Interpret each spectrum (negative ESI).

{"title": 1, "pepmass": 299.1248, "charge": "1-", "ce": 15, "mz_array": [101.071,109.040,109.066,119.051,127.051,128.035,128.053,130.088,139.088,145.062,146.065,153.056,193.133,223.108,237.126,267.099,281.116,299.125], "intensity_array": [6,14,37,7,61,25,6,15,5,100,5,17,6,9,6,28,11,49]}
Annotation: Peaks explained: 267.099 C12H15N2O5-, 153.056 C8H9O3-, 145.062 C5H9N2O3-, 128.035 C5H6NO3-, 127.051 C5H7N2O2-, 109.066 C7H9O-. C13H19N2O6-; most likely C13H20N2O6 as [M-H]-. No structure assigned. Retention time: 2.0 min.

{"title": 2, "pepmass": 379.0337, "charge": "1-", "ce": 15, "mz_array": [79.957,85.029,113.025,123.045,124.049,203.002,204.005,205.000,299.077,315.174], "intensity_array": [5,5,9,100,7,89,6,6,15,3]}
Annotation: Fragments: 203.002 C7H7O5S-, 123.045 C7H7O2-. C13H15O11S-; most likely C13H16O11S as [M-H]-. No structure assigned. Retention time: 2.2 min.

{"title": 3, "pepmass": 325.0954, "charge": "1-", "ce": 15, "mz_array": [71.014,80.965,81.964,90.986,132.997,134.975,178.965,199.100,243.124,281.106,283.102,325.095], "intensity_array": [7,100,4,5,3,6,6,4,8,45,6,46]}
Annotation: Fragments: 281.106 C11H21O6S-, 80.965 HO3S-. C12H21O8S-; most likely C12H22O8S as [M-H]-. No structure assigned. Retention time: 3.0 min.

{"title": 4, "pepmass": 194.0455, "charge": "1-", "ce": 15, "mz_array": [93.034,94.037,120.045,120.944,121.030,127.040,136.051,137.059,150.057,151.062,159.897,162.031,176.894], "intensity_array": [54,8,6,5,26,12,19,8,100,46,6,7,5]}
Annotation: Assigned ions: 150.057 C8H8NO2-, 121.030 C7H5O2-, 93.034 C6H5O-. Composition C9H8NO4-; not identified further. Class: Carboxylic acids and derivatives. Retention time: 3.0 min.

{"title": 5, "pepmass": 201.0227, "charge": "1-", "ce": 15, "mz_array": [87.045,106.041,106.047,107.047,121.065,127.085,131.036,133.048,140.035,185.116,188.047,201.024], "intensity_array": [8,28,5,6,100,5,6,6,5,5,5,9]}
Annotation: Main product ions: 131.036 C5H7O4-, 121.065 C8H9O-, 87.045 C4H7O2-. C8H9O4S-; most likely C8H10O4S as [M-H]-. No structure assigned. Retention time: 4.7 min.
Chance of each structure for C8H10O4S [M-H]-: 3-ethylphenyl sulfate, CCc1cccc(OS(=O)(=O)O)c1 (0.15); 4-ethylphenyl hydrogen sulfate, CCc1ccc(OS(=O)(=O)O)cc1 (0.14); something else (0.71)

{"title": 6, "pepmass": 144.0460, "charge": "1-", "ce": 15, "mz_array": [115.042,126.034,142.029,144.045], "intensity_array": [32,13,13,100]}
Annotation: C9H6NO-; most likely C9H7NO as [M-H]-. No structure assigned. Retention time: 3.9 min.
Chance of each structure for C9H7NO [M-H]-: Indole-3-carboxaldehyde, O=Cc1c[nH]c2ccccc12 (0.26); Indole-4-carboxaldehyde, O=Cc1cccc2[nH]ccc12 (0.07); Indole-7-carboxaldehyde, O=Cc1cccc2cc[nH]c12 (0.07); 3-phenyliminoprop-1-en-1-one, O=C=CC=Nc1ccccc1 (0.03); something else (0.57)

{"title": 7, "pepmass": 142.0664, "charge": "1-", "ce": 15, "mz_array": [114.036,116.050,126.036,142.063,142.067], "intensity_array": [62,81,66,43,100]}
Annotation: C10H8N-; most likely C10H9N as [M-H]-. No structure assigned. Retention time: 3.8 min.

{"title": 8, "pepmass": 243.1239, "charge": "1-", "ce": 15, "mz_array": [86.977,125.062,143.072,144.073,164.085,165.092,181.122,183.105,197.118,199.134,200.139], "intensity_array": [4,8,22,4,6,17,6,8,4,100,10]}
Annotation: Main product ions: 199.134 C11H19O3-, 143.072 C7H11O3-. C12H19O5-; most likely C12H20O5 as [M-H]-. No structure assigned. Retention time: 5.1 min.
Chance of each structure for C12H20O5 [M-H]-: 6-[5-(carboxymethyl)oxolan-2-yl]hexanoic acid, O=C(O)CCCCCC1CCC(CC(=O)O)O1 (0.30); something else (0.70)

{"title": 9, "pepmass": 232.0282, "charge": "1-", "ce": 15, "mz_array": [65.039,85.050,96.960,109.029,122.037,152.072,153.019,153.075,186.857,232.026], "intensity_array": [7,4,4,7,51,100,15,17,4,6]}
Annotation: Fragment formulas: 153.019 C7H5O4-, 152.072 C8H10NO2-, 109.029 C6H5O2-. C8H10NO5S-; most likely C8H11NO5S as [M-H]-. No structure assigned. Class: Organic sulfuric acids and derivatives. Retention time: 1.3 min.
Chance of each structure for C8H11NO5S [M-H]-: dopamine 3-O-sulfate, NCCc1ccc(O)c(OS(=O)(=O)O)c1 (0.10); dopamine 4-O-sulfate, NCCc1ccc(OS(=O)(=O)O)c(O)c1 (0.09); something else (0.81)

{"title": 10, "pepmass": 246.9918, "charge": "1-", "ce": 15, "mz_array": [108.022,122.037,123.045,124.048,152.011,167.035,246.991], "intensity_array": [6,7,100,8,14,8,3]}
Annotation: Peaks explained: 167.035 C8H7O4-, 123.045 C7H7O2-. C8H7O7S-; most likely C8H8O7S as [M-H]-. No structure assigned. Retention time: 2.0 min.
Chance of each structure for C8H8O7S [M-H]-: 2-[4-hydroxy-3-(sulfooxy)phenyl]acetic acid, O=C(O)Cc1ccc(O)c(OS(=O)(=O)O)c1 (0.12); Sulfonyloxydihydroxyphenylacetic acid, O=C(O)Cc1ccc(OS(=O)(=O)O)c(O)c1 (0.09); something else (0.79)

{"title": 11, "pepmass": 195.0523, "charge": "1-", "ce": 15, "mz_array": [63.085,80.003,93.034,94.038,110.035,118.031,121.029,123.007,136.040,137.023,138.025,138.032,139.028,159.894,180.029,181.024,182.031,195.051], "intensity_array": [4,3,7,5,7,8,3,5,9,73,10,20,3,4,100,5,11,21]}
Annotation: Composition C7H7N4O3-; not identified further. Retention time: 2.0 min.

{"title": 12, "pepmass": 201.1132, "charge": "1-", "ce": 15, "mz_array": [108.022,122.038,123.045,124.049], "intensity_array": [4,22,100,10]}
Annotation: Composition C10H17O4-; not identified further. Retention time: 2.7 min.

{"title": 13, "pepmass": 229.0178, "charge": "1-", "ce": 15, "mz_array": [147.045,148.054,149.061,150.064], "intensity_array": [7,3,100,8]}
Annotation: Main product ions: 149.061 C9H9O2-, 147.045 C9H7O2-. C9H9O5S-; most likely C9H10O5S as [M-H]-. No structure assigned. Retention time: 5.1 min.
Chance of each structure for C9H10O5S [M-H]-: [2-hydroxy-5-(prop-2-en-1-yl)phenyl]oxidanesulfonic acid, C=CCc1ccc(O)c(OS(=O)(=O)O)c1 (0.31); 4-allylpyrocatechol sulfate, C=CCc1ccc(OS(=O)(=O)O)c(O)c1 (0.14); something else (0.55)

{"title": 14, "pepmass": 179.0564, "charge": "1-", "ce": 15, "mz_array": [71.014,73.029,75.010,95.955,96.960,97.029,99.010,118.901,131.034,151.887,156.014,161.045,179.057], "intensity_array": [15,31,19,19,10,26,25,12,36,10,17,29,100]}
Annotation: Fragment formulas: 161.045 C6H9O5-, 131.034 C5H7O4-, 73.029 C3H5O2-. C6H11O6-; most likely C6H12O6 as [M-H]-. No structure assigned. Retention time: 0.8 min.
Chance of each structure for C6H12O6 [M-H]-: 2,3,4,5-tetrahydroxyhexanoic acid, CC(O)C(O)C(O)C(O)C(=O)O (0.29); O=C(O)C(CO)C(O)C(O)CO (in silico) (0.04); 2-hydroperoxy-3,4,5-trihydroxyhexanal, CC(O)C(O)C(O)C(C=O)OO (0.04); something else (0.63)

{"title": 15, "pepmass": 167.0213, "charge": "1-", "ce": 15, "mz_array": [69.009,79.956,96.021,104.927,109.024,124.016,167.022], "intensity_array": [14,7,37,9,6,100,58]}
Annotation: Peaks explained: 124.016 C4H2N3O2-, 96.021 C3H2N3O-, 69.009 C2HN2O-. Composition C5H3N4O3-; not identified further. Retention time: 0.9 min.

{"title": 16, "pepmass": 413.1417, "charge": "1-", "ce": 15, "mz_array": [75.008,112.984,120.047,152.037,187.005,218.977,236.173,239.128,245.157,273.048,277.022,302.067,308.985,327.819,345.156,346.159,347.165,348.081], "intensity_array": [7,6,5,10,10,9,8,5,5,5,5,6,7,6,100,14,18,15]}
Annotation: Composition C17H26NaO10-; not identified further. Another ion of the same compound would help confirm this. Retention time: 4.7 min.

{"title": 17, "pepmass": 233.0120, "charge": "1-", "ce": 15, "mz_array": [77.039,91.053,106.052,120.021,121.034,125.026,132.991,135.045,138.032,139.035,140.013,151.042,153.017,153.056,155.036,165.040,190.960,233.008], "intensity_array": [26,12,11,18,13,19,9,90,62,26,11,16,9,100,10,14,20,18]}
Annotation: Fragment formulas: 153.056 C8H9O3-, 135.045 C8H7O2-, 77.039 C6H5-. Composition C8H9O6S-; not identified further. Class: Organic sulfuric acids and derivatives. Retention time: 1.8 min.

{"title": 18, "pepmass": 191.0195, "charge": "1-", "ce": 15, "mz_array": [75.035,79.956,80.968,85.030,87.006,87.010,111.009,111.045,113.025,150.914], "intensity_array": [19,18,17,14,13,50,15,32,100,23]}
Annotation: Main product ions: 113.025 C5H5O3-, 111.009 C5H3O3-, 87.010 C3H3O3-, 85.030 C4H5O2-. Composition C6H7O7-; not identified further. Retention time: 1.3 min.
Chance of each structure for C6H8O7 [M-H]-: Citric acid, O=C(O)CC(O)(CC(=O)O)C(=O)O (0.45); 2-(dioxiran-3-ylmethyl)-2-hydroxybutanedioic acid, O=C(O)CC(O)(CC1OO1)C(=O)O (0.09); 3-carbonoperoxoylpentanedioic acid, O=C(O)CC(CC(=O)O)C(=O)OO (0.07); something else (0.39)

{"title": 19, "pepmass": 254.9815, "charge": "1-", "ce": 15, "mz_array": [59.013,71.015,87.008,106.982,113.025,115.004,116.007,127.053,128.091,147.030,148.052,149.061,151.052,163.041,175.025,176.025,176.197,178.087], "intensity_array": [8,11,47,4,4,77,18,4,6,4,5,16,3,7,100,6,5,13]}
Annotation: Main product ions: 175.025 C6H7O6-, 115.004 C4H3O4-, 87.008 C3H3O3-, 71.015 C3H3O2-. C6H7O9S-; most likely C6H8O9S as [M-H]-. No structure assigned. Retention time: 0.8 min.
Chance of each structure for C6H8O9S [M-H]-: ascorbic acid 2-sulfate, O=C1OC(C(O)CO)C(O)=C1OS(=O)(=O)O (0.30); Ascorbic acid 3-sulfate, O=C1OC(C(O)CO)C(OS(=O)(=O)O)=C1O (0.20); something else (0.50)

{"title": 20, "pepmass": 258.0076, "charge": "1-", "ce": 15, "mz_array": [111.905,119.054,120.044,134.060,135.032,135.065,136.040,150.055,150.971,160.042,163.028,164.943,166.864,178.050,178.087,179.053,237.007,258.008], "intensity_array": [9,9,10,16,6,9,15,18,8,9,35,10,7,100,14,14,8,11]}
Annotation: Peaks explained: 178.050 C9H8NO3-, 150.055 C8H8NO2-. Best ion formula, uncertain: C9H8NO6S-. Retention time: 1.5 min.

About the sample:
MS platform: Waters SYNAPT G2-S
